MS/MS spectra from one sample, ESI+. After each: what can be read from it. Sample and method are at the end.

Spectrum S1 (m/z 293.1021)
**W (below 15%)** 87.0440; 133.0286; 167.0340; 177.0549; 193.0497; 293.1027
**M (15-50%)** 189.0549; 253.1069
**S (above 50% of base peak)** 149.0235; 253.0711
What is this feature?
Composition C15H17O6+; not identified further. (p = 0.98). It comes off at 12.9 min.
Peak formulas, by exact mass: 293.1027 C15H17O6+ (precursor); 253.0711 C12H13O6+; 193.0497 C10H9O4+; 189.0549 C11H9O3+; 177.0549 C10H9O3+; 167.0340 C8H7O4+; 149.0235 C8H5O3+; 133.0286 C8H5O2+; 87.0440 C4H7O2+

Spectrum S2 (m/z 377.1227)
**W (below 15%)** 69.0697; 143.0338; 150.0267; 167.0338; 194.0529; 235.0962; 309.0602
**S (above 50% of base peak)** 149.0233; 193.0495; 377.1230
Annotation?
Ion formula probably C19H21O8+. (p = 0.75). It comes off at 13.1 min.
Peak formulas, by exact mass: 377.1230 C19H21O8+ (precursor); 235.0962 C13H15O4+; 193.0495 C10H9O4+; 167.0338 C8H7O4+; 149.0233 C8H5O3+; 143.0338 C6H7O4+; 69.0697 C5H9+

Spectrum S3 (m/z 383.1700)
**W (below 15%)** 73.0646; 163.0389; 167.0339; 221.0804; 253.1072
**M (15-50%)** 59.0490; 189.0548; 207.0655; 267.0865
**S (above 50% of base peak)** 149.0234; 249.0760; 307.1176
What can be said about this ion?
Ion C19H27O8+, likely [M+H]+ of C19H26O8; structure open. Likely class: Benzene and substituted derivatives. (p = 0.84). It comes off at 13.1 min.
Peak formulas, by exact mass: 307.1176 C16H19O6+; 267.0865 C13H15O6+; 249.0760 C13H13O5+; 221.0804 C12H13O4+; 207.0655 C11H11O4+; 189.0548 C11H9O3+; 163.0389 C9H7O3+; 149.0234 C8H5O3+; 59.0490 C3H7O+

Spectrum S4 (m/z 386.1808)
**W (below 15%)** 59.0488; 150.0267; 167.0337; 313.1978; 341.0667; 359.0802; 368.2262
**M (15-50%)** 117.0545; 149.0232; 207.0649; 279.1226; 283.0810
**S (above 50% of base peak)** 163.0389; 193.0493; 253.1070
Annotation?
Ion C18H28NO8+, likely [M+NH4]+ of C18H24O8; structure open. Likely class: Benzene and substituted derivatives. (p = 0.96). It comes off at 13.2 min.
Peak formulas, by exact mass: 283.0810 C13H15O7+; 279.1226 C15H19O5+; 253.1070 C13H17O5+; 207.0649 C11H11O4+; 193.0493 C10H9O4+; 167.0337 C8H7O4+; 163.0389 C9H7O3+; 149.0232 C8H5O3+; 117.0545 C5H9O3+; 59.0488 C3H7O+

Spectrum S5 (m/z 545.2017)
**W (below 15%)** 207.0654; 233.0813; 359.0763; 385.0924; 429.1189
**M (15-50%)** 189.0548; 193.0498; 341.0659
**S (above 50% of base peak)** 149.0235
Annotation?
Composition C28H33O11+; not identified further. (p = 0.97). It comes off at 13.9 min.
Peak formulas, by exact mass: 429.1189 C22H21O9+; 385.0924 C20H17O8+; 359.0763 C18H15O8+; 341.0659 C18H13O7+; 233.0813 C13H13O4+; 207.0654 C11H11O4+; 193.0498 C10H9O4+; 189.0548 C11H9O3+; 149.0235 C8H5O3+

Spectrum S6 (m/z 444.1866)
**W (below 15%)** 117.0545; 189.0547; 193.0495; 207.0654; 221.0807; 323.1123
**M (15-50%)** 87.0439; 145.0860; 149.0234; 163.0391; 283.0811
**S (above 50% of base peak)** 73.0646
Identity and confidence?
Ion C20H30NO10+, likely [M+NH4]+ of C20H26O10; structure open. (p = 0.98). It comes off at 15.3 min.
Peak formulas, by exact mass: 323.1123 C16H19O7+; 283.0811 C13H15O7+; 221.0807 C12H13O4+; 207.0654 C11H11O4+; 193.0495 C10H9O4+; 189.0547 C11H9O3+; 163.0391 C9H7O3+; 149.0234 C8H5O3+; 145.0860 C7H13O3+; 117.0545 C5H9O3+; 87.0439 C4H7O2+; 73.0646 C4H9O+

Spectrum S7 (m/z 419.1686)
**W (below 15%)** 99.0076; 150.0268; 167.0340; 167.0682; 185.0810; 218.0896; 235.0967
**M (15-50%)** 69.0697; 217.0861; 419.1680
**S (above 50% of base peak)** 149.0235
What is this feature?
Composition C20H28NaO8+; not identified further. This ion alone may not settle the call. (p = 0.90). It comes off at 15.8 min.
Peak formulas, by exact mass: 419.1680 C20H28NaO8+ (precursor); 235.0967 C13H15O4+; 217.0861 C13H13O3+; 167.0340 C8H7O4+; 149.0235 C8H5O3+; 99.0076 C4H3O3+; 69.0697 C5H9+

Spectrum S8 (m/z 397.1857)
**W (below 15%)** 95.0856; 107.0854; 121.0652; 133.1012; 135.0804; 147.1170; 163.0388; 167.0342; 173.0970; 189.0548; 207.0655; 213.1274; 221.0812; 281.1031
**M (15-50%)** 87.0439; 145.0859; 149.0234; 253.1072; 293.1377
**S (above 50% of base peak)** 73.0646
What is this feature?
Ion C20H29O8+, likely [M+H]+ of C20H28O8; structure open. (p = 0.75). It comes off at 15.8 min.
Peak formulas, by exact mass: 293.1377 C16H21O5+; 253.1072 C13H17O5+; 221.0812 C12H13O4+; 189.0548 C11H9O3+; 167.0342 C8H7O4+; 163.0388 C9H7O3+; 149.0234 C8H5O3+; 145.0859 C7H13O3+; 107.0854 C8H11+; 87.0439 C4H7O2+; 73.0646 C4H9O+

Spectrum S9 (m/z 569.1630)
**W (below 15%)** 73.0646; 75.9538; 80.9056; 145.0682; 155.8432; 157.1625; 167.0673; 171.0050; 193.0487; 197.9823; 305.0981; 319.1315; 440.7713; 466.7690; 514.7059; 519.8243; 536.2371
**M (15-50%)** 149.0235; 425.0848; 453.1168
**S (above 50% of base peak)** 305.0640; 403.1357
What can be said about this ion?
Ion C27H30NaO12+, likely [M+Na]+ of C27H30O12; structure open. (p = 0.96). It comes off at 16.3 min.
Peak formulas, by exact mass: 425.0848 C20H18NaO9+; 403.1357 C19H24NaO8+; 305.0640 C13H14NaO7+; 193.0487 C10H9O4+; 167.0673 C7H12NaO3+; 149.0235 C8H5O3+; 73.0646 C4H9O+

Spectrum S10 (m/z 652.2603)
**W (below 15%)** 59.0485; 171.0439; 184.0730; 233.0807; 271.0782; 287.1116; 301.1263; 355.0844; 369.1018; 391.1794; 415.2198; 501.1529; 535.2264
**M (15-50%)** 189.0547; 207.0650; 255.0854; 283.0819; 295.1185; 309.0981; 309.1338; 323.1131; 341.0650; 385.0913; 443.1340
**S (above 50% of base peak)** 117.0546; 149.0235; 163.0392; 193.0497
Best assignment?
Ion C31H42NO14+, likely [M+NH4]+ of C31H38O14; structure open. (p = 0.95). It comes off at 16.3 min.
Peak formulas, by exact mass: 443.1340 C23H23O9+; 385.0913 C20H17O8+; 369.1018 C13H21O12+; 355.0844 C22H13NO4+•; 341.0650 C18H13O7+; 323.1131 C16H19O7+; 309.1338 C16H21O6+; 287.1116 C13H19O7+; 283.0819 C13H15O7+; 255.0854 C12H15O6+; 233.0807 C13H13O4+; 207.0650 C11H11O4+; 193.0497 C10H9O4+; 189.0547 C11H9O3+; 184.0730 C9H12O4+•; 171.0439 C11H7O2+; 163.0392 C9H7O3+; 149.0235 C8H5O3+; 117.0546 C5H9O3+; 59.0485 C3H7O+

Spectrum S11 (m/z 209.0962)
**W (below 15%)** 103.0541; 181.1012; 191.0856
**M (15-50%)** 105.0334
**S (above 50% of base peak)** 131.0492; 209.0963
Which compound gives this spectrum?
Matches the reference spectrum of Chalcone. Formula C15H12O, ion [M+H]+, structure O=C(C=Cc1ccccc1)c1ccccc1. Isomers are not excluded. Compound class: Linear 1,3-diarylpropanoids. It comes off at 17.5 min.
Peak formulas, by exact mass: 209.0963 C15H13O+ (precursor); 191.0856 C15H11+; 181.1012 C14H13+; 131.0492 C9H7O+; 105.0334 C7H5O+ benzoyl; 103.0541 C8H7+ (*C=Cc1ccccc1)

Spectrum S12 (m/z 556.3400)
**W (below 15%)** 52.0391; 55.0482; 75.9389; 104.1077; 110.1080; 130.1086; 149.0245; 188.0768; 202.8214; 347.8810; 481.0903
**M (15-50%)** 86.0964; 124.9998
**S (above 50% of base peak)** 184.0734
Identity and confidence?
Fragments are those of a lysophosphatidylcholine. Mass fits LPC 21:5, C29H50NO7P, as [M+H]+. Double-bond position and branching are not determined. It comes off at 17.6 min.
Peak formulas, by exact mass: 184.0734 C5H15NO4P+; 124.9998 C2H6O4P+; 104.1077 C5H14NO+; 86.0964 C5H12N+

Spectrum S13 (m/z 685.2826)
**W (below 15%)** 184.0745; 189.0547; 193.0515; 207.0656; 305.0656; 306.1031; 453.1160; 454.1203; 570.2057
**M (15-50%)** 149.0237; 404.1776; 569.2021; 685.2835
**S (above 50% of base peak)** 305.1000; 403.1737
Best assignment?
Ion C34H46NaO13+, likely [M+Na]+ of C34H46O13; structure open. (p = 0.95). It comes off at 17.8 min.
Peak formulas, by exact mass: 685.2835 C34H46NaO13+ (precursor); 453.1160 C22H22NaO9+; 305.1000 C14H18NaO6+; 305.0656 C15H13O7+; 207.0656 C11H11O4+; 189.0547 C11H9O3+; 149.0237 C8H5O3+

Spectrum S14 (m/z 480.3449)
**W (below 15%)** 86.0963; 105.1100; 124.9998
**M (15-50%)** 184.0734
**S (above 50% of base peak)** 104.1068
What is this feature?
Composition C24H51NO6P+; not identified further. (p = 1.00). It comes off at 17.9 min.
Peak formulas, by exact mass: 184.0734 C5H15NO4P+; 124.9998 C2H6O4P+; 104.1068 C5H14NO+; 86.0963 C5H12N+

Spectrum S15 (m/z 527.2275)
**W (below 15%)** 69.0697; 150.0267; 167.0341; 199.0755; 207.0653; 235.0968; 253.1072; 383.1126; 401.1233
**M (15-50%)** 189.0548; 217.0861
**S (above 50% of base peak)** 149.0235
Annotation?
Ion formula probably C29H35O9+. (p = 0.64). It comes off at 18.0 min.
Peak formulas, by exact mass: 401.1233 C21H21O8+; 383.1126 C21H19O7+; 253.1072 C13H17O5+; 235.0968 C13H15O4+; 217.0861 C13H13O3+; 207.0653 C11H11O4+; 189.0548 C11H9O3+; 167.0341 C8H7O4+; 149.0235 C8H5O3+; 69.0697 C5H9+

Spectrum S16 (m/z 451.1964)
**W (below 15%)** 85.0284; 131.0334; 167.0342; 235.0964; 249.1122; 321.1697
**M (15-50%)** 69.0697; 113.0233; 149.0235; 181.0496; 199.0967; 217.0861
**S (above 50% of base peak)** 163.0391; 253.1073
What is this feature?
Composition C23H31O9+; not identified further. Likely class: Benzene and substituted derivatives. (p = 0.94). It comes off at 18.0 min.
Peak formulas, by exact mass: 321.1697 C18H25O5+; 253.1073 C13H17O5+; 249.1122 C14H17O4+; 235.0964 C13H15O4+; 217.0861 C13H13O3+; 199.0967 C10H15O4+; 181.0496 C9H9O4+; 167.0342 C8H7O4+; 163.0391 C9H7O3+; 149.0235 C8H5O3+; 113.0233 C5H5O3+; 85.0284 C4H5O2+; 69.0697 C5H9+

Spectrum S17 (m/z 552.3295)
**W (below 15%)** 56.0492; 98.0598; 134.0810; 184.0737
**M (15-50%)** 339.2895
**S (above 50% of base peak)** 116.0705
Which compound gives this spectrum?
Ion C26H51NO9P+, likely [M+H]+ of C26H50NO9P; structure open. Likely class: Glycerophospholipids. (p = 0.94). It comes off at 18.7 min.
Peak formulas, by exact mass: 339.2895 C21H39O3+; 134.0810 C5H12NO3+; 116.0705 C5H10NO2+; 98.0598 C5H8NO+; 56.0492 C3H6N+

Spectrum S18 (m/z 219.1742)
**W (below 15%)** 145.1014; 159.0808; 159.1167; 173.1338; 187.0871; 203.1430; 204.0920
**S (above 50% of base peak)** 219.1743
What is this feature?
Composition C15H23O+; not identified further. (p = 0.99). It comes off at 19.3 min.
Peak formulas, by exact mass: 219.1743 C15H23O+ (precursor); 203.1430 C14H19O+; 159.1167 C12H15+; 145.1014 C11H13+
Structure candidates for C15H22O [M+H]+, most likely first: 2-[1-methyl-2,4-bis(prop-1-en-2-yl)cyclohexyl]ethenone, C=C(C)C1CCC(C)(C=C=O)C(C(=C)C)C1: 0.12; not listed: 0.88

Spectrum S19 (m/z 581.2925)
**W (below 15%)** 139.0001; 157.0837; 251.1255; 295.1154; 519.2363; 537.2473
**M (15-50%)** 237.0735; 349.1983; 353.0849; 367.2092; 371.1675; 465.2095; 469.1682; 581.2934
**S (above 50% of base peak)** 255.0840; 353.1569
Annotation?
Ion C28H46NaO11+, likely [M+Na]+ of C28H46O11; structure open. (p = 0.97). It comes off at 19.3 min.
Peak formulas, by exact mass: 581.2934 C28H46NaO11+ (precursor); 469.1682 C20H30NaO11+; 465.2095 C22H34NaO9+; 371.1675 C16H28NaO8+; 367.2092 C18H32NaO6+; 353.1569 C16H26NaO7+; 353.0849 C14H18NaO9+; 349.1983 C18H30NaO5+; 255.0840 C10H16NaO6+; 251.1255 C12H20NaO4+; 237.0735 C10H14NaO5+; 157.0837 C6H14NaO3+; 139.0001 C4H4NaO4+

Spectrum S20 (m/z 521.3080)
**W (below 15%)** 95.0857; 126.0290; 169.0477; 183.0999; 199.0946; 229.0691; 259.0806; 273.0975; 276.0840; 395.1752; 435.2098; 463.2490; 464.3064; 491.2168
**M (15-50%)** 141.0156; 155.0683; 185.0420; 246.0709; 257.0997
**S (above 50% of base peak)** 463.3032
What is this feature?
Ion C27H46NaO8+, likely [M+Na]+ of C27H46O8; structure open. (p = 0.95). It comes off at 19.4 min.
Peak formulas, by exact mass: 463.3032 C25H44NaO6+; 273.0975 C12H17O7+; 259.0806 C11H15O7+; 257.0997 C10H18NaO6+; 229.0691 C8H14NaO6+; 199.0946 C8H16NaO4+; 185.0420 C6H10NaO5+; 183.0999 C8H16NaO3+; 169.0477 C6H10NaO4+; 155.0683 C6H12NaO3+; 141.0156 C4H6NaO4+; 95.0857 C7H11+

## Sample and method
Source given for the study: environmental samples
MS platform: Q Exactive
Preparation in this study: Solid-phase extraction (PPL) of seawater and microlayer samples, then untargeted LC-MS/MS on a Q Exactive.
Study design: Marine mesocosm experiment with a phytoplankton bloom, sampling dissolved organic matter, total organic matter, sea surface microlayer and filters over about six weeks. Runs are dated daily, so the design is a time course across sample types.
Material: total organic matter
Extract: solid-phase extraction (PPL)
Setting: seaspray mesocosm
Study: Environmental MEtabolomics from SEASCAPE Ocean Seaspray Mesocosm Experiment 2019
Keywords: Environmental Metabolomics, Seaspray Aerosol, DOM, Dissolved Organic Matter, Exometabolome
